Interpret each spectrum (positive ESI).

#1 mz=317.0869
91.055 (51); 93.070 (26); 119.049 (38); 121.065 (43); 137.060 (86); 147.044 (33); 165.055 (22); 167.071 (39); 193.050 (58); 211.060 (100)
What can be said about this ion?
Best ion formula, uncertain: C13H17O9+. Estimated probability 0.59. CE 27.5.
Fragment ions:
  91.055 = C7H7+
  93.070 = C7H9+
  119.049 = C8H7O+
  121.065 = C8H9O+
  137.060 = C8H9O2+
  147.044 = C9H7O2+
  165.055 = C9H9O3+
  167.071 = C9H11O3+
  193.050 = C10H9O4+
  211.060 = C10H11O5+

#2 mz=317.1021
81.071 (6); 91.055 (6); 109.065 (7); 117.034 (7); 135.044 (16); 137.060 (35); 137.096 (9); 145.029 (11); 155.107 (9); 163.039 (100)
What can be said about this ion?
Ion C17H17O6+, likely [M+H]+ of C17H16O6; structure open. Estimated probability 0.84. CE 27.5.
Fragment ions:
  81.071 = C6H9+
  91.055 = C7H7+
  109.065 = C7H9O+
  117.034 = C8H5O+
  135.044 = C8H7O2+
  137.060 = C8H9O2+
  137.096 = C9H13O+
  145.029 = C9H5O2+
  163.039 = C9H7O3+

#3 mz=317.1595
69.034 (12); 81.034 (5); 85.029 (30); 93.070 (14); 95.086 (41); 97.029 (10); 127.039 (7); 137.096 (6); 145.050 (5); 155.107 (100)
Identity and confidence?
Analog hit: Megastigm-5-en-4-one 9-glucoside | CC1=C(CCC(C)OC2OC(CO)C(O)C(O)C2O)C(C)(C)CCC1=O | [M+H]+ | delta -56.0626 | -C4H8. Likely C15H24O7, observed as [M+H]+. Treat the relationship as a lead only. CE 27.5.
Fragment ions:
  69.034 = C4H5O+
  81.034 = C5H5O+
  85.029 = C4H5O2+
  93.070 = C7H9+
  95.086 = C7H11+
  97.029 = C5H5O2+
  127.039 = C6H7O3+
  137.096 = C9H13O+
  145.050 = C6H9O4+
  155.107 = C9H15O2+

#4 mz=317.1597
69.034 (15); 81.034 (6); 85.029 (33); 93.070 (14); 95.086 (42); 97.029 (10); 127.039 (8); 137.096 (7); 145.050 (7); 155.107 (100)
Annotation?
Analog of Megastigm-5-en-4-one 9-glucoside (CC1=C(CCC(C)OC2OC(CO)C(O)C(O)C2O)C(C)(C)CCC1=O); mass difference -56.0626, -C4H8. Ion C15H25O7+, neutral C15H24O7. Treat the relationship as a lead only. CE 27.5.
Fragment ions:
  69.034 = C4H5O+
  81.034 = C5H5O+
  85.029 = C4H5O2+
  93.070 = C7H9+
  95.086 = C7H11+
  97.029 = C5H5O2+
  127.039 = C6H7O3+
  137.096 = C9H13O+
  145.050 = C6H9O4+
  155.107 = C9H15O2+

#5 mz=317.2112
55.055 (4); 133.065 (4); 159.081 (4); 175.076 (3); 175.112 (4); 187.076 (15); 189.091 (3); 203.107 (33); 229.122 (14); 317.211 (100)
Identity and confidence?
Ion C20H29O3+, likely [M+H]+ of C20H28O3; structure open. Likely class: Prenol lipids. Estimated probability 0.96. CE 27.5.
Fragment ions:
  55.055 = C4H7+
  133.065 = C9H9O+
  159.081 = C11H11O+
  175.076 = C11H11O2+
  175.112 = C12H15O+
  187.076 = C12H11O2+
  189.091 = C12H13O2+
  203.107 = C13H15O2+
  229.122 = C15H17O2+ (C5H12O lost)
  317.211 = precursor

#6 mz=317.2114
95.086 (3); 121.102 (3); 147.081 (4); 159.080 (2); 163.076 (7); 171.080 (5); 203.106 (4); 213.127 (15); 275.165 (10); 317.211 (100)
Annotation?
The ion is C20H29O3+. Likely class: Prenol lipids. Estimated probability 1.00. CE 27.5.
Fragment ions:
  95.086 = C7H11+
  121.102 = C9H13+
  147.081 = C10H11O+
  159.080 = C11H11O+
  163.076 = C10H11O2+
  171.080 = C12H11O+
  203.106 = C13H15O2+
  213.127 = C15H17O+
  275.165 = C17H23O3+ (C3H6 lost)
  317.211 = precursor

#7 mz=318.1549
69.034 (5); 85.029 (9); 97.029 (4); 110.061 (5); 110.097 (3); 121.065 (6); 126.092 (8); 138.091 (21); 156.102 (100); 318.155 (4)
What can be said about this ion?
Ion C14H24NO7+, likely [M+H]+ of C14H23NO7; structure open. Estimated probability 0.98. CE 27.5.
Fragment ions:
  69.034 = C4H5O+
  85.029 = C4H5O2+
  110.061 = C6H8NO+
  121.065 = C8H9O+
  126.092 = C7H12NO+
  138.091 = C8H12NO+
  156.102 = C8H14NO2+
  318.155 = precursor

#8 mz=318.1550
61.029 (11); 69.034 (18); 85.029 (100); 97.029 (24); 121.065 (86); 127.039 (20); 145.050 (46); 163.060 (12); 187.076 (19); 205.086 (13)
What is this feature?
C14H20O7, seen as [M+NH4]+. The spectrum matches Salidroside, OCC1OC(OCCc2ccc(O)cc2)C(O)C(O)C1O (MSI level 2). The isomer 2-[4-(2-hydroxyethyl)phenoxy]-6-(hydroxymethyl)oxane-3,4,5-triol (OCCc1ccc(OC2OC(CO)C(O)C(O)C2O)cc1) fits about as well. (Organic oxygen compounds / Organooxygen compounds). CE 27.5.
Fragment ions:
  61.029 = C2H5O2+
  69.034 = C4H5O+
  85.029 = C4H5O2+
  97.029 = C5H5O2+
  121.065 = C8H9O+
  127.039 = C6H7O3+
  145.050 = C6H9O4+
  163.060 = C6H11O5+
  187.076 = C12H11O2+
  205.086 = C12H13O3+

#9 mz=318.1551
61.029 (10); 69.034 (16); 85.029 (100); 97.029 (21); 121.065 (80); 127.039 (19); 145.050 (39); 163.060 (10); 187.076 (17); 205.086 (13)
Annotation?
C14H20O7, seen as [M+NH4]+. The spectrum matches Salidroside, OCC1OC(OCCc2ccc(O)cc2)C(O)C(O)C1O (MSI level 2). The spectrum does not separate it from 2-[4-(2-hydroxyethyl)phenoxy]-6-(hydroxymethyl)oxane-3,4,5-triol (OCCc1ccc(OC2OC(CO)C(O)C(O)C2O)cc1). Class: Organooxygen compounds. CE 27.5.
Fragment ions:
  61.029 = C2H5O2+
  69.034 = C4H5O+
  85.029 = C4H5O2+
  97.029 = C5H5O2+
  121.065 = C8H9O+
  127.039 = C6H7O3+
  145.050 = C6H9O4+
  163.060 = C6H11O5+
  187.076 = C12H11O2+
  205.086 = C12H13O3+

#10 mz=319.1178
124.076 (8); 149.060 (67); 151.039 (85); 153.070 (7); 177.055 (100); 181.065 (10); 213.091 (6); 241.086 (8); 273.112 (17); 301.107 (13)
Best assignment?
Ion C17H19O6+, likely [M+H]+ of C17H18O6; structure open. Estimated probability 0.99. CE 27.5.
Structure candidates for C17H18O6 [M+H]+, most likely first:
  COc1cc(C(=O)C(CO)c2ccc(O)c(OC)c2)ccc1O 0.41
  Erone, COc1cc(C(=O)C(CO)Oc2ccccc2OC)ccc1O 0.18
  COc1ccc(C(=O)C(O)Cc2ccc(O)c(OC)c2)c(O)c1 0.07
  COc1ccc(O)c(C(=O)C(CO)c2ccc(OC)c(O)c2)c1 0.04
  something else 0.30
Fragment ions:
  149.060 = C9H9O2+
  151.039 = C8H7O3+
  153.070 = C12H9+
  177.055 = C10H9O3+
  181.065 = C13H9O+
  213.091 = C14H13O2+
  241.086 = C15H13O3+ (C2H6O3 lost)
  273.112 = C16H17O4+ (CH2O2 lost)
  301.107 = C17H17O5+ (H2O lost)

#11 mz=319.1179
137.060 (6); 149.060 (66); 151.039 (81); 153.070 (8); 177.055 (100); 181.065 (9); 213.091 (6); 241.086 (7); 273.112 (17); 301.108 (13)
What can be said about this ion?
Ion C17H19O6+, likely [M+H]+ of C17H18O6; structure open. Estimated probability 0.98. CE 27.5.
Structure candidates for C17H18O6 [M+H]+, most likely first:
  COc1cc(C(=O)C(CO)c2ccc(O)c(OC)c2)ccc1O 0.41
  Erone, COc1cc(C(=O)C(CO)Oc2ccccc2OC)ccc1O 0.18
  COc1ccc(C(=O)C(O)Cc2ccc(O)c(OC)c2)c(O)c1 0.07
  COc1ccc(O)c(C(=O)C(CO)c2ccc(OC)c(O)c2)c1 0.04
  something else 0.30
Fragment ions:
  137.060 = C8H9O2+
  149.060 = C9H9O2+
  151.039 = C8H7O3+
  153.070 = C12H9+
  177.055 = C10H9O3+
  181.065 = C13H9O+
  213.091 = C14H13O2+
  241.086 = C15H13O3+ (C2H6O3 lost)
  273.112 = C16H17O4+ (CH2O2 lost)
  301.108 = C17H17O5+ (H2O lost)

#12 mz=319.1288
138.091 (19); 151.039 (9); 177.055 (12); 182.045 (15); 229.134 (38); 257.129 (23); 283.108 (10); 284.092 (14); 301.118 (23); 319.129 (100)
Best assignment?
The ion is C16H19N2O5+. Estimated probability 0.98. CE 27.5.
Fragment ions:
  138.091 = C8H12NO+
  151.039 = C8H7O3+
  177.055 = C10H9O3+
  182.045 = C8H8NO4+
  229.134 = C14H17N2O+ (C2H2O4 lost)
  257.129 = C15H17N2O2+ (CH2O3 lost)
  283.108 = C16H15N2O3+ (2 H2O lost)
  284.092 = C16H14NO4+ (H2O + NH3 lost)
  301.118 = C16H17N2O4+ (H2O lost)
  319.129 = precursor

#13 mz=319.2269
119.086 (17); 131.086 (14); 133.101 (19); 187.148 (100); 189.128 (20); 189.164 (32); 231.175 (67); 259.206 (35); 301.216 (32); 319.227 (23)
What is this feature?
The ion is C20H31O3+. Estimated probability 1.00. CE 27.5.
Fragment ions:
  119.086 = C9H11+
  131.086 = C10H11+
  133.101 = C10H13+
  187.148 = C14H19+
  189.128 = C13H17O+
  189.164 = C14H21+
  231.175 = C16H23O+ (C4H8O2 lost)
  259.206 = C18H27O+ (C2H4O2 lost)
  301.216 = C20H29O2+ (H2O lost)
  319.227 = precursor

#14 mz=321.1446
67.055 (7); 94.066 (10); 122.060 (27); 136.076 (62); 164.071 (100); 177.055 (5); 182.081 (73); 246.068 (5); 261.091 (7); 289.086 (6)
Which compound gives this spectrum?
The ion is C16H21N2O5+. Estimated probability 0.98. CE 27.5.
Fragment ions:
  67.055 = C5H7+
  94.066 = C6H8N+
  122.060 = C7H8NO+
  136.076 = C8H10NO+
  164.071 = C9H10NO2+
  177.055 = C10H9O3+
  182.081 = C9H12NO3+

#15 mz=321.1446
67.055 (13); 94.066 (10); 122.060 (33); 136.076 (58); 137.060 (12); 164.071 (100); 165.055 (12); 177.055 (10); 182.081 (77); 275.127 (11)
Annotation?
The ion is C16H21N2O5+. Estimated probability 0.98. CE 27.5.
Fragment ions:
  67.055 = C5H7+
  94.066 = C6H8N+
  122.060 = C7H8NO+
  136.076 = C8H10NO+
  137.060 = C8H9O2+
  164.071 = C9H10NO2+
  165.055 = C9H9O3+
  177.055 = C10H9O3+
  182.081 = C9H12NO3+

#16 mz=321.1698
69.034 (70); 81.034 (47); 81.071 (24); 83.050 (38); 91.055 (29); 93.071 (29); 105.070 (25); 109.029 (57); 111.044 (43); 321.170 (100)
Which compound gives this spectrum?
The ion is C18H25O5+. Estimated probability 0.99. CE 27.5.
Fragment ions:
  69.034 = C4H5O+
  81.034 = C5H5O+
  81.071 = C6H9+
  83.050 = C5H7O+
  91.055 = C7H7+
  93.071 = C7H9+
  105.070 = C8H9+
  109.029 = C6H5O2+
  111.044 = C6H7O2+
  321.170 = precursor

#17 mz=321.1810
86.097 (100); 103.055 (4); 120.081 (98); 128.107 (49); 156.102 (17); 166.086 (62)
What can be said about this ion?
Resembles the [M+H]+ spectrum of 2-pentanamido-3-phenylpropanoic acid (CCCCC(=O)NC(Cc1ccccc1)C(=O)O, m/z 250.1438); the precursor differs by +C3H5NO. That gives C17H24N2O4 ([M+H]+). Treat the relationship as a lead only. CE 27.5.
Fragment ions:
  103.055 = C8H7+
  120.081 = C8H10N+
  128.107 = C7H14NO+
  156.102 = C8H14NO2+
  166.086 = C9H12NO2+

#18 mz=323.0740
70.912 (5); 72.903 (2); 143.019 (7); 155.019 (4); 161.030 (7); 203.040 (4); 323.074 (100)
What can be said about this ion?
No annotation. CE 27.5.

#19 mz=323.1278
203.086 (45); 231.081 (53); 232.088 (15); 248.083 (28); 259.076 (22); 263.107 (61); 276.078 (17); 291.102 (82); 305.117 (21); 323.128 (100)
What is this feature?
The ion is C20H19O4+. Estimated probability 1.00. CE 27.5.
Fragment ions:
  203.086 = C16H11+
  231.081 = C17H11O+ (C3H8O3 lost)
  232.088 = C17H12O+•
  248.083 = C17H12O2+•
  259.076 = C18H11O2+ (C2H8O2 lost)
  263.107 = C18H15O2+ (C2H4O2 lost)
  276.078 = C18H12O3+•
  291.102 = C19H15O3+ (CH4O lost)
  305.117 = C20H17O3+ (H2O lost)
  323.128 = precursor

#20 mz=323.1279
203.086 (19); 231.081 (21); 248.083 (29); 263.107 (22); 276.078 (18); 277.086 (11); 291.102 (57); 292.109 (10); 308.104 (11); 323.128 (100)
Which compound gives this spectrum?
The ion is C20H19O4+. Estimated probability 1.00. CE 27.5.
Fragment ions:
  203.086 = C16H11+
  231.081 = C17H11O+ (C3H8O3 lost)
  248.083 = C17H12O2+•
  263.107 = C18H15O2+ (C2H4O2 lost)
  276.078 = C18H12O3+•
  277.086 = C18H13O3+ (C2H6O lost)
  291.102 = C19H15O3+ (CH4O lost)
  308.104 = C19H16O4+•
  323.128 = precursor

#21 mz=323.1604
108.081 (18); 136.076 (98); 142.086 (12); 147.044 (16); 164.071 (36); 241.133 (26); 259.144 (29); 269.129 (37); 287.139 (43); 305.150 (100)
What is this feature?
Ion C16H23N2O5+, likely [M+H]+ of C16H22N2O5; structure open. Estimated probability 0.97. CE 27.5.
Fragment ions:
  108.081 = C7H10N+
  136.076 = C8H10NO+
  142.086 = C7H12NO2+
  147.044 = C9H7O2+
  164.071 = C9H10NO2+
  241.133 = C15H17N2O+ (CH6O4 lost)
  259.144 = C15H19N2O2+ (CH2O2 + H2O lost)
  269.129 = C16H17N2O2+ (3 H2O lost)
  287.139 = C16H19N2O3+ (2 H2O lost)
  305.150 = C16H21N2O4+ (H2O lost)

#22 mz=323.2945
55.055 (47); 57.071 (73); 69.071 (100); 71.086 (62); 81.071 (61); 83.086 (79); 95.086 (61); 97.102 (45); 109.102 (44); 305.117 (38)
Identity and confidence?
The ion is C21H39O2+. Likely class: Fatty Acyls. Estimated probability 1.00. CE 27.5.
Fragment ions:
  55.055 = C4H7+
  57.071 = C4H9+
  69.071 = C5H9+
  71.086 = C5H11+
  81.071 = C6H9+
  83.086 = C6H11+
  95.086 = C7H11+
  97.102 = C7H13+
  109.102 = C8H13+

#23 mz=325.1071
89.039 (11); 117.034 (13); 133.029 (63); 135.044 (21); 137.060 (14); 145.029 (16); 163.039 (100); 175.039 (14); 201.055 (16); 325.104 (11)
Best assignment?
The ion is C19H17O5+. Estimated probability 0.99. CE 27.5.
Fragment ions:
  89.039 = C7H5+
  117.034 = C8H5O+
  133.029 = C8H5O2+
  135.044 = C8H7O2+
  137.060 = C8H9O2+
  145.029 = C9H5O2+
  163.039 = C9H7O3+
  175.039 = C10H7O3+
  201.055 = C12H9O3+
  325.104 = precursor

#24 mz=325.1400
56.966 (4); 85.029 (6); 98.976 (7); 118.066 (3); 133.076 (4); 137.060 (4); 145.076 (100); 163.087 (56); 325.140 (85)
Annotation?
Ion C15H21N2O6+, likely [M+H]+ of C15H20N2O6; structure open. Likely class: Organooxygen compounds. Estimated probability 0.97. CE 27.5.
Structure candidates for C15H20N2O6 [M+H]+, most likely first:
  Cc1ccc2nc(COC3OC(CO)C(O)C(O)C3O)[nH]c2c1 (in silico) 0.14
  something else 0.86
Fragment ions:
  85.029 = C4H5O2+
  137.060 = C8H9O2+
  145.076 = C9H9N2+
  163.087 = C9H11N2O+
  325.140 = precursor

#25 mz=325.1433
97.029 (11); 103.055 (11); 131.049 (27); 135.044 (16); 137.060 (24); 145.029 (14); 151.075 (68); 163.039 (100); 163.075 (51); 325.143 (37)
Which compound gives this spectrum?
The ion is C20H21O4+. Estimated probability 1.00. CE 27.5.
Fragment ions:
  97.029 = C5H5O2+
  103.055 = C8H7+
  131.049 = C9H7O+
  135.044 = C8H7O2+
  137.060 = C8H9O2+
  145.029 = C9H5O2+
  151.075 = C9H11O2+
  163.039 = C9H7O3+
  163.075 = C10H11O2+
  325.143 = precursor

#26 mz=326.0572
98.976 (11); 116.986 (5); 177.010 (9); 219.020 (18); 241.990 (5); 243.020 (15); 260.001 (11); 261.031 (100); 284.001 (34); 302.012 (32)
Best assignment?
Unassigned. CE 27.5.

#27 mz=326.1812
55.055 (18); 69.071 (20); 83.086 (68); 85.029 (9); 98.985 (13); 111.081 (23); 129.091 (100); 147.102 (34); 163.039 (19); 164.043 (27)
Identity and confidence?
Ion C13H28NO8+, likely [M+NH4]+ of C13H24O8; structure open. Likely class: Fatty Acyls. Estimated probability 0.94. CE 27.5.
Fragment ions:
  55.055 = C4H7+
  69.071 = C5H9+
  83.086 = C6H11+
  85.029 = C4H5O2+
  111.081 = C7H11O+
  129.091 = C7H13O2+
  147.102 = C7H15O3+
  163.039 = C9H7O3+

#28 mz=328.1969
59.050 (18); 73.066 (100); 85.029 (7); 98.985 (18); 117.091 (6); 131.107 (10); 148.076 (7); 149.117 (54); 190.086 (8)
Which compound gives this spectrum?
Ion C13H30NO8+, likely [M+NH4]+ of C13H26O8; structure open. Estimated probability 0.99. CE 27.5.
Fragment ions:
  59.050 = C3H7O+
  73.066 = C4H9O+
  85.029 = C4H5O2+
  117.091 = C6H13O2+
  131.107 = C7H15O2+
  149.117 = C7H17O3+

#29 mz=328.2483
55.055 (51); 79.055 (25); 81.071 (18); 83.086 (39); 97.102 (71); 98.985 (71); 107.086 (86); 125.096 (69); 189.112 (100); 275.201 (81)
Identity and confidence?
The ion is C18H34NO4+. Estimated probability 0.93. CE 27.5.
Fragment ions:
  55.055 = C4H7+
  79.055 = C6H7+
  81.071 = C6H9+
  83.086 = C6H11+
  97.102 = C7H13+
  107.086 = C8H11+
  125.096 = C8H13O+
  189.112 = C9H17O4+
  275.201 = C18H27O2+ (2 H2O + NH3 lost)

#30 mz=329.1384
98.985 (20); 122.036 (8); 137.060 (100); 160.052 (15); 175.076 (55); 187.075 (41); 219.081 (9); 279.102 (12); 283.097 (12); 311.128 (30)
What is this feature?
The ion is C19H21O5+. Estimated probability 1.00. CE 27.5.
Fragment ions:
  137.060 = C8H9O2+
  160.052 = C10H8O2+•
  175.076 = C11H11O2+
  187.075 = C12H11O2+
  219.081 = C16H11O+
  279.102 = C18H15O3+ (CH6O2 lost)
  283.097 = C17H15O4+ (C2H6O lost)
  311.128 = C19H19O4+ (H2O lost)

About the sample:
Species named by the depositors: Forsythia viridissima
Acquired on: Q Exactive
Project: Reference metabolome of Forsythia viridissima, several tissues, redundant spectra removed
